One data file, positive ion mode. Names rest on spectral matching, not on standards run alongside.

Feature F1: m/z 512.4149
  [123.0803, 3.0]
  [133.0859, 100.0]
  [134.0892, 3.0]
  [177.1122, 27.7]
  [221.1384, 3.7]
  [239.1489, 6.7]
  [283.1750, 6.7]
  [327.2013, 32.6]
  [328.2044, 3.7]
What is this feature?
Likely formula C26H54O8 ([M+NH4]+, ion C26H58NO8+). Observed at 7.8 min.
Assigned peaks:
- 327.2013 C14H31O8+
- 283.1750 C12H27O7+
- 239.1489 C10H23O6+
- 177.1122 C8H17O4+
- 133.0859 C6H13O3+
Ranked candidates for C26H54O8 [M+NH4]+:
- Dodecylheptaglycol, CCCCCCCCCCCCOCCOCCOCCOCCOCCOCCOCCO, p=0.38
- CCCCCCCCCCC(C)OCCOCCOCCOCCOCCOCCOCCO (in silico), p=0.04
- CCCCCCCC(CCCC)OCCOCCOCCOCCOCCOCCOCCO, p=0.04
- none of these, p=0.54

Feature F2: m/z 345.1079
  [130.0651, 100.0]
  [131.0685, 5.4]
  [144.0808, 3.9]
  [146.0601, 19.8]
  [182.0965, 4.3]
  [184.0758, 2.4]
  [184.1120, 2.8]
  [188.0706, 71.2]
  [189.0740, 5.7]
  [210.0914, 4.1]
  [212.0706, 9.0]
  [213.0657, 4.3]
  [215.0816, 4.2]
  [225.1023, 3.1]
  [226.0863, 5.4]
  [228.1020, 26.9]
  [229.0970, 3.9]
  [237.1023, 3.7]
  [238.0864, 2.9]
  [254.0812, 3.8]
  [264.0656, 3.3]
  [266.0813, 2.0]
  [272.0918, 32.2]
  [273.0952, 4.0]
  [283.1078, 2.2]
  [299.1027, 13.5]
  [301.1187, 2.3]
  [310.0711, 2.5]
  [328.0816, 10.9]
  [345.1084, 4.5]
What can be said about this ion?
Likely formula C17H16N2O6 ([M+H]+, ion C17H17N2O6+). Observed at 4.3 min.
Assigned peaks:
- 345.1084 C17H17N2O6+ precursor
- 328.0816 C17H14NO6+ (NH3 lost)
- 299.1027 C16H15N2O4+ (CH2O2 lost)
- 272.0918 C15H14NO4+ (C2H3NO2 lost)
- 228.1020 C14H14NO2+
- 226.0863 C14H12NO2+
- 215.0816 C12H11N2O2+
- 213.0657 C12H9N2O2+
- 212.0706 C13H10NO2+
- 210.0914 C14H12NO+
- 188.0706 C11H10NO2+
- 182.0965 C13H12N+
- 146.0601 C9H8NO+
- 130.0651 C9H8N+

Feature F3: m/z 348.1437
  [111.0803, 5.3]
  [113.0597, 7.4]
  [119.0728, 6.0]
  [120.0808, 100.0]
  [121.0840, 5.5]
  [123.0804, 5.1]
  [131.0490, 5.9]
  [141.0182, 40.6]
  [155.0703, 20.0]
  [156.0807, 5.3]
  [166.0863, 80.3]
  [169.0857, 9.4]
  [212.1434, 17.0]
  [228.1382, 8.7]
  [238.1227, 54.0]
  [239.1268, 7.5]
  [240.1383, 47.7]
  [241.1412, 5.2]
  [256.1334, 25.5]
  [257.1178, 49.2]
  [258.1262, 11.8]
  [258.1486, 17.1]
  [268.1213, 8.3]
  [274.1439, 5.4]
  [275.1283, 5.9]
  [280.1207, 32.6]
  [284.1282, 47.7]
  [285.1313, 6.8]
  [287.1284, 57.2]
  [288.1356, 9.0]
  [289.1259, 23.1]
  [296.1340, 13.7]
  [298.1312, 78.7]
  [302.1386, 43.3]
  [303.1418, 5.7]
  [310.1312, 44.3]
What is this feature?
Likely formula C18H21NO6 ([M+H]+, ion C18H22NO6+). Observed at 5.7 min.
Assigned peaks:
- 302.1386 C17H20NO4+ (CH2O2 lost)
- 287.1284 C17H19O4+ (CH3NO2 lost)
- 284.1282 C17H18NO3+ (CH2O2 + H2O lost)
- 275.1283 C16H19O4+ (C2H3NO2 lost)
- 274.1439 C16H20NO3+ (C2H2O3 lost)
- 258.1486 C16H20NO2+ (C2H2O4 lost)
- 257.1178 C16H17O3+ (C2H5NO3 lost)
- 256.1334 C16H18NO2+ (C2H4O4 lost)
- 240.1383 C16H18NO+
- 238.1227 C16H16NO+
- 228.1382 C15H18NO+
- 212.1434 C15H18N+
- 169.0857 C9H13O3+
- 166.0863 C9H12NO2+
- 156.0807 C11H10N+
- 155.0703 C8H11O3+
- 141.0182 C6H5O4+
- 131.0490 C9H7O+
- 123.0804 C8H11O+
- 120.0808 C8H10N+
- 113.0597 C6H9O2+
- 111.0803 C7H11O+

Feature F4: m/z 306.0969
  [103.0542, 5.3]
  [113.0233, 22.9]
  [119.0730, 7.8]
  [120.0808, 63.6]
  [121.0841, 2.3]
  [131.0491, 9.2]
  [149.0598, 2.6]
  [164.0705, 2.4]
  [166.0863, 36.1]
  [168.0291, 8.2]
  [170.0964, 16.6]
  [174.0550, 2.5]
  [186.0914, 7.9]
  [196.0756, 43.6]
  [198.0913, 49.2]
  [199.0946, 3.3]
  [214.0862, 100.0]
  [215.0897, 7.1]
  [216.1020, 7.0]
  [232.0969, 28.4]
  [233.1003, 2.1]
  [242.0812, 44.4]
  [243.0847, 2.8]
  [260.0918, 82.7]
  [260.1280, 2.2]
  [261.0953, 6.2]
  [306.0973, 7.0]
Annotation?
Composition C15H16NO6+; not identified further. Observed at 4.4 min.
Assigned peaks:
- 306.0973 C15H16NO6+ precursor
- 260.0918 C14H14NO4+ (CH2O2 lost)
- 242.0812 C14H12NO3+ (CH2O2 + H2O lost)
- 232.0969 C13H14NO3+ (C2H2O3 lost)
- 216.1020 C13H14NO2+ (C2H2O4 lost)
- 214.0862 C13H12NO2+ (C2H4O4 lost)
- 198.0913 C13H12NO+
- 196.0756 C13H10NO+
- 186.0914 C12H12NO+
- 170.0964 C12H12N+
- 168.0291 C7H6NO4+
- 166.0863 C9H12NO2+
- 131.0491 C9H7O+
- 120.0808 C8H10N+
- 113.0233 C5H5O3+
- 103.0542 C8H7+

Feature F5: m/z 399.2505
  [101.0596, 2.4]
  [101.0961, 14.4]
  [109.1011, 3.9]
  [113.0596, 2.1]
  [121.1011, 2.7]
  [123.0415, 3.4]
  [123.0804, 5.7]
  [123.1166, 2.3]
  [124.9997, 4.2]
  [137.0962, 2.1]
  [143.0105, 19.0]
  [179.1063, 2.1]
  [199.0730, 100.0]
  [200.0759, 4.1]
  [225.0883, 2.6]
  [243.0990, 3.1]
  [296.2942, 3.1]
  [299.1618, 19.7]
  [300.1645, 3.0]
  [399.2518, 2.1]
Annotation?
Tentative: Tri(butoxyethyl)phosphate (C18H39O7P, [M+H]+), C(COP(=O)(OCCOCCCC)OCCOCCCC)OCCCC, or a close isomer. Observed at 7.5 min.
Assigned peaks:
- 399.2518 C18H40O7P+ precursor
- 299.1618 C12H28O6P+
- 243.0990 C8H20O6P+
- 225.0883 C8H18O5P+
- 199.0730 C6H16O5P+
- 143.0105 C2H8O5P+
- 124.9997 C2H6O4P+

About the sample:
Sample origin: Actinobacteria bacterium OV320
Instrument: Q Exactive
Preparation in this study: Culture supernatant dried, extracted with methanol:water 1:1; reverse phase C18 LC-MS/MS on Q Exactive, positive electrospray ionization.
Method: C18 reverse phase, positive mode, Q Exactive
Material: culture supernatant
Extract: methanol-water (1:1)
Strain: Actinobacteria bacterium OV320
Medium: R2A
Title: Populus trees 153 microbial isolates
Accession: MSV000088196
